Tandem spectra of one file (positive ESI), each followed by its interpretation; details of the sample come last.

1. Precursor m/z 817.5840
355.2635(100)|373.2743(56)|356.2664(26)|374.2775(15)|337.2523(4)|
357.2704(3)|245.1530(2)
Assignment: Assigned ions: 373.2743 C24H37O3+, 355.2635 C24H35O2+. The ion is C48H81O10+. Class: Steroids and steroid derivatives. (p = 1.00). Eluted at 19 s.
Possible structures for C24H40O5 [2M+H]+ (probability): cholic acid, CC(CCC(=O)O)C1CCC2C3C(O)CC4CC(O)CCC4(C)C3CC(O)C12C (30%); something else (70%)

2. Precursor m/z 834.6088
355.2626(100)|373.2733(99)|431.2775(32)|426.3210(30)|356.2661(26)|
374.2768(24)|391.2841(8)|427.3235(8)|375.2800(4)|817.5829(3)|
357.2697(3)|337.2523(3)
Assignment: The ion is C48H84NO10+. Class: Steroids and steroid derivatives. (p = 0.97). Eluted at 24 s.

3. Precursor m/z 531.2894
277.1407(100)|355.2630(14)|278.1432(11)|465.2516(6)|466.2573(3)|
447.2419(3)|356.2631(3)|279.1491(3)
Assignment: Fragment formulas: 355.2630 C24H35O2+, 277.1407 C14H22NaO4+. The ion is C28H44NaO8+. (p = 0.99). Eluted at 49 s.

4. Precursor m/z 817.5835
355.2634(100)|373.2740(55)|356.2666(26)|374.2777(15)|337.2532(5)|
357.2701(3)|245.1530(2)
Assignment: Peaks explained: 373.2740 C24H37O3+, 355.2634 C24H35O2+, 337.2532 C24H33O+. The ion is C48H81O10+. Class: Steroids and steroid derivatives. (p = 1.00). Eluted at 54 s.

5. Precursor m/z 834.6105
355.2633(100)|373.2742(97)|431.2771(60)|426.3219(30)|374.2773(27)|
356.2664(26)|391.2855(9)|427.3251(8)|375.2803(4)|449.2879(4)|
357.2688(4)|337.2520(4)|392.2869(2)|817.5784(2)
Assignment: Main product ions: 431.2771 C26H39O5+, 373.2742 C24H37O3+, 355.2633 C24H35O2+. The ion is C48H84NO10+. Class: Steroids and steroid derivatives. (p = 0.97). Eluted at 54 s.

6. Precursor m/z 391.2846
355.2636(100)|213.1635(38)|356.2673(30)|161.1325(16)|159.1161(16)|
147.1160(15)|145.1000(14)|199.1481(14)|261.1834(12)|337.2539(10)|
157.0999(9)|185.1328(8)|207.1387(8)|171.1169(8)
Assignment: Assigned ions: 355.2636 C24H35O2+, 213.1635 C16H21+, 159.1161 C12H15+. The ion is C24H39O4+. Class: Steroids and steroid derivatives. (p = 1.00). Eluted at 57 s.

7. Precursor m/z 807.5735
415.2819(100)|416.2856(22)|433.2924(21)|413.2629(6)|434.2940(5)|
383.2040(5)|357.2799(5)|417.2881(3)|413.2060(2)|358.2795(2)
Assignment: The ion is C48H80NaO8+. Class: Steroids and steroid derivatives. (p = 1.00). Eluted at 87 s.

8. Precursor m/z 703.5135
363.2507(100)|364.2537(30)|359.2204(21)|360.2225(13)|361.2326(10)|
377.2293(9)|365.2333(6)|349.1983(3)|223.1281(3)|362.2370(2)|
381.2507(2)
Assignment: Peaks explained: 377.2293 C20H34NaO5+, 361.2326 C20H34NaO4+, 359.2204 C22H31O4+. The ion is C40H72NaO8+. Class: Prenol lipids. (p = 0.94). Eluted at 142 s.

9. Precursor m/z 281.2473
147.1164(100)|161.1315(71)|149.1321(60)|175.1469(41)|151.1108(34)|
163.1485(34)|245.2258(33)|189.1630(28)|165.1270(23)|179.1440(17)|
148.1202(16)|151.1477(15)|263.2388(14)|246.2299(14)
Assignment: Fragment formulas: 151.1108 C10H15O+, 147.1164 C11H15+. C18H33O2+; most likely C18H32O2 as [M+H]+. No structure assigned. (p = 0.91). Eluted at 158 s.

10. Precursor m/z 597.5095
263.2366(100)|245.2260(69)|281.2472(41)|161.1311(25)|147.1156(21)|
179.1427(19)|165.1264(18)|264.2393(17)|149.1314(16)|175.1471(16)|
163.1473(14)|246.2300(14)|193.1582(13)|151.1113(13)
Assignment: Main product ions: 263.2366 C18H31O+, 245.2260 C18H29+, 147.1156 C11H15+. Level 3: related to *OC(CC=CCCCCCCCC(=O)O)CCCCCC with * = one 18:1 acyl chain, with +H2O2 (+34.0055 Da). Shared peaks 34, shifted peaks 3. That gives C36H68O6 ([M+H]+). Suggests two hydroxyls across a double bond. Treat the relationship as a lead only. Eluted at 160 s.

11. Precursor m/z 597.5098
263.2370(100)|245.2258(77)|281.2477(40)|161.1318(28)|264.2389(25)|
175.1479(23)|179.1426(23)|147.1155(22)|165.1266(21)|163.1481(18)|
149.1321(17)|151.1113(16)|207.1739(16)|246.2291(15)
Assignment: Main product ions: 263.2370 C18H31O+, 245.2258 C18H29+. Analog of *OC(CC=CCCCCCCCC(=O)O)CCCCCC with * = one 18:1 acyl chain; mass difference +34.0055, +H2O2. 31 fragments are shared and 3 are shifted. Ion C36H69O6+, neutral C36H68O6. Most simply two hydroxyls across a double bond, position undetermined. The formula is firmer than the structure. Eluted at 162 s.

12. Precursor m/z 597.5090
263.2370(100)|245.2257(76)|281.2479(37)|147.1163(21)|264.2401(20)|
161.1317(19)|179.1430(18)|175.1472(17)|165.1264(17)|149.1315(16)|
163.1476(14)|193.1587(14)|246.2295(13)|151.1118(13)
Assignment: Level 3: related to *OC(CC=CCCCCCCCC(=O)O)CCCCCC with * = one 18:1 acyl chain, with +H2O2 (+34.0055 Da). (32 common, 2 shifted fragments) Likely C36H68O6, observed as [M+H]+. Suggests two hydroxyls across a double bond. The formula is firmer than the structure. Eluted at 167 s.

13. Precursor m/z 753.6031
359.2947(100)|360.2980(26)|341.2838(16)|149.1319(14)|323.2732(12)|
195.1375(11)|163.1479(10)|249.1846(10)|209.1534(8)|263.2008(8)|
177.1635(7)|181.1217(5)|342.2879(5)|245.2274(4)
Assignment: Main product ions: 359.2947 C24H39O2+, 341.2838 C24H37O+, 323.2732 C24H35+, 195.1375 C12H19O2+. The ion is C48H81O6+. Class: Steroids and steroid derivatives. (p = 1.00). Eluted at 173 s.

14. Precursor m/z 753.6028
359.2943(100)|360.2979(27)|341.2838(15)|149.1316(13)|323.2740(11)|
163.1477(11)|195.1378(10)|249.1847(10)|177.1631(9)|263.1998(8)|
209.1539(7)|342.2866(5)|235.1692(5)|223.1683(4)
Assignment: Assigned ions: 359.2943 C24H39O2+, 341.2838 C24H37O+, 323.2740 C24H35+. The ion is C48H81O6+. Class: Steroids and steroid derivatives. (p = 1.00). Eluted at 176 s.

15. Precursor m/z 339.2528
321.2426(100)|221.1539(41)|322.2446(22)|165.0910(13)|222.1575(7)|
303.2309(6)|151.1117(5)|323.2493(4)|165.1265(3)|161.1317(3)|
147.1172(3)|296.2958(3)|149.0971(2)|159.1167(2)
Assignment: Main product ions: 321.2426 C20H33O3+, 303.2309 C20H31O2+, 221.1539 C14H21O2+, 165.0910 C10H13O2+, 151.1117 C10H15O+. C20H35O4+; most likely C20H34O4 as [M+H]+. No structure assigned. (p = 0.99). Eluted at 176 s.

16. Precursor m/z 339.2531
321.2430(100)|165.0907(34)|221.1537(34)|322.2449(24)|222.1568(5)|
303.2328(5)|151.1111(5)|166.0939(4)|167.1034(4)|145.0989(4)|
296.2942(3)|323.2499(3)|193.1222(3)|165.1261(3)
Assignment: Fragments: 321.2430 C20H33O3+, 221.1537 C14H21O2+, 165.0907 C10H13O2+. C20H35O4+; most likely C20H34O4 as [M+H]+. No structure assigned. (p = 0.98). Eluted at 179 s.

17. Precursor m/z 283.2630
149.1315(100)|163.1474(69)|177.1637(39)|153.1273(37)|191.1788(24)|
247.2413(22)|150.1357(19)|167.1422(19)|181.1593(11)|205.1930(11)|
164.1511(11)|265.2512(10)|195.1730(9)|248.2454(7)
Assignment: Fragment formulas: 247.2413 C18H31+, 167.1422 C11H19O+, 153.1273 C10H17O+. C18H35O2+; most likely C18H34O2 as [M+H]+. No structure assigned. Class: Fatty Acyls. (p = 0.99). Eluted at 184 s.

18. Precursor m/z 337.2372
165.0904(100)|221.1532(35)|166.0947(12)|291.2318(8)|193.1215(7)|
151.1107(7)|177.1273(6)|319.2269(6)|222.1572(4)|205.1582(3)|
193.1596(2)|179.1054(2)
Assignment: Assigned ions: 291.2318 C19H31O2+, 221.1532 C14H21O2+, 193.1215 C12H17O2+, 177.1273 C12H17O+, 165.0904 C10H13O2+, 151.1107 C10H15O+. C20H33O4+; most likely C20H32O4 as [M+H]+. No structure assigned. (p = 0.96). Eluted at 190 s.

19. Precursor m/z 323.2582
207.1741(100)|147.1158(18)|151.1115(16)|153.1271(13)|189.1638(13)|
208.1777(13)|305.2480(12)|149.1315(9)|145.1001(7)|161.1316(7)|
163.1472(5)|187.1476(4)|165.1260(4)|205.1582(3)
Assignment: Fragment formulas: 207.1741 C14H23O+, 147.1158 C11H15+. C20H35O3+; most likely C20H34O3 as [M+H]+. No structure assigned. (p = 0.71). Eluted at 199 s.

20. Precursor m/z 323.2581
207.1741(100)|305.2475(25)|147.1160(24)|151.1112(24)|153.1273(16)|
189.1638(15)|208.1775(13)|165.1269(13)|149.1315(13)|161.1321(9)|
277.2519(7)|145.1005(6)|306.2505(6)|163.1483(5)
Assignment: Peaks explained: 207.1741 C14H23O+, 151.1112 C10H15O+, 147.1160 C11H15+. The ion is C20H35O3+. (p = 1.00). Eluted at 202 s.

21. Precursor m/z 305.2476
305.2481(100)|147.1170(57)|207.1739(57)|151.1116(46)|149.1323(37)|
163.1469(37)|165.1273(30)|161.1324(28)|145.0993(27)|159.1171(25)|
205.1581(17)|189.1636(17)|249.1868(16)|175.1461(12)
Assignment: Main product ions: 207.1739 C14H23O+, 147.1170 C11H15+. The ion is C20H33O2+. (p = 1.00). Eluted at 202 s.

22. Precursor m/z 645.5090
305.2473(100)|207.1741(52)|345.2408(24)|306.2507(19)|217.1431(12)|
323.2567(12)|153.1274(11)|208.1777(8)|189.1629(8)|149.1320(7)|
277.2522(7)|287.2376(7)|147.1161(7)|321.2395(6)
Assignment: Peaks explained: 345.2408 C22H33O3+, 217.1431 C11H21O4+, 207.1741 C14H23O+. The ion is C40H69O6+. (p = 0.94). Eluted at 203 s.

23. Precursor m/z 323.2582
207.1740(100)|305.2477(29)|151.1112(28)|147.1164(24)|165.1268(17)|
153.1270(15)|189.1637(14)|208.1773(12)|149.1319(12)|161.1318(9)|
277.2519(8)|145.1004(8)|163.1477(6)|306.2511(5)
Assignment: Fragment formulas: 207.1740 C14H23O+, 165.1268 C11H17O+, 151.1112 C10H15O+, 147.1164 C11H15+. The ion is C20H35O3+. (p = 1.00). Eluted at 208 s.

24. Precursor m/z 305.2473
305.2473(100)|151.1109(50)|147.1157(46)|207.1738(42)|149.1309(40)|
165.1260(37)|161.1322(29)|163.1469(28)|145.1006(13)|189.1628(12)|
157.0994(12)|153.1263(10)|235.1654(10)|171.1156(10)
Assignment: The ion is C20H33O2+. Another ion of the same compound would help confirm this. (p = 0.98). Eluted at 211 s.

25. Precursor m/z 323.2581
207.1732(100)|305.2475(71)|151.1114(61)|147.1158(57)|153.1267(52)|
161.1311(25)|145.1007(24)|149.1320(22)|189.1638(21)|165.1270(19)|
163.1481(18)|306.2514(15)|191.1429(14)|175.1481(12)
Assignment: Peaks explained: 207.1732 C14H23O+, 151.1114 C10H15O+, 147.1158 C11H15+. The ion is C20H35O3+. (p = 1.00). Eluted at 277 s.

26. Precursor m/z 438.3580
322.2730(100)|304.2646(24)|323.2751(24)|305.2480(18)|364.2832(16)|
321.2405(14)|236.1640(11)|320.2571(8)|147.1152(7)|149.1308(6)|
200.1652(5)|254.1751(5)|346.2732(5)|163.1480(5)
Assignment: The ion is C26H48NO4+. (p = 0.93). Eluted at 281 s.

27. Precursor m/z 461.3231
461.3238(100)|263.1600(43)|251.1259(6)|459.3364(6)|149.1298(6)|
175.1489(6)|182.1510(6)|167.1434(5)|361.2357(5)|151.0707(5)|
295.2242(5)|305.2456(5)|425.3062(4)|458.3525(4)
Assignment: The ion is C26H46NaO5+. Class: Fatty Acyls. Another ion of the same compound would help confirm this. (p = 0.94). Eluted at 290 s.

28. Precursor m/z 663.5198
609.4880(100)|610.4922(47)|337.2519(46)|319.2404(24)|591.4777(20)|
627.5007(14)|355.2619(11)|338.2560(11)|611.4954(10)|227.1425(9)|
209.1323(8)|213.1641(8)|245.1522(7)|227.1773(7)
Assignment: Main product ions: 609.4880 C40H65O4+, 591.4777 C40H63O3+, 355.2619 C24H35O2+, 337.2519 C24H33O+, 319.2404 C24H31+, 227.1425 C16H19O+. C40H71O7+; most likely C40H70O7 as [M+H]+. No structure assigned. Class: Steroids and steroid derivatives. (p = 0.94). Eluted at 297 s.
Possible structures for C40H70O7 [M+H]+ (probability): CC(CCC(=O)O)C1CCC2C3C(O)CC4CC(O)CC(CCCCCCCCCCCCCCCC(=O)O)C4(C)C3CC(O)C12C (11%); CC(CCC(=O)OCCCCCCCCCCCCCCCC(=O)O)C1CCC2C3C(O)CC4CC(O)CCC4(C)C3CC(O)C12C (in silico) (9%); something else (80%)

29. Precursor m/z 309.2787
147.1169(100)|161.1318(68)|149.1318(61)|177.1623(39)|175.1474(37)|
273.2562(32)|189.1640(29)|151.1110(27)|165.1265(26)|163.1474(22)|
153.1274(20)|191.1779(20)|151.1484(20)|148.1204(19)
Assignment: Main product ions: 273.2562 C20H33+, 147.1169 C11H15+. The ion is C20H37O2+. Class: Fatty Acyls. (p = 1.00). Eluted at 303 s.

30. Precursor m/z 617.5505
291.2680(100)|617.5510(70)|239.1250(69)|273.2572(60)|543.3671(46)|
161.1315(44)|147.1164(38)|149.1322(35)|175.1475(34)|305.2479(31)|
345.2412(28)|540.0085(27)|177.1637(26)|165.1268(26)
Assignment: Main product ions: 291.2680 C20H35O+, 273.2572 C20H33+, 147.1164 C11H15+. The ion is C40H73O4+. Class: Fatty Acyls. (p = 1.00). Eluted at 304 s.

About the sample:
Instrument: maXis
Sample: run type: standard; method: LC-MS/MS, maXis Q-ToF, positive mode; material: synthetic acyl ester mixture with fatty acid C20:2
Title: Synthetic mixtures of acyl esters
Repository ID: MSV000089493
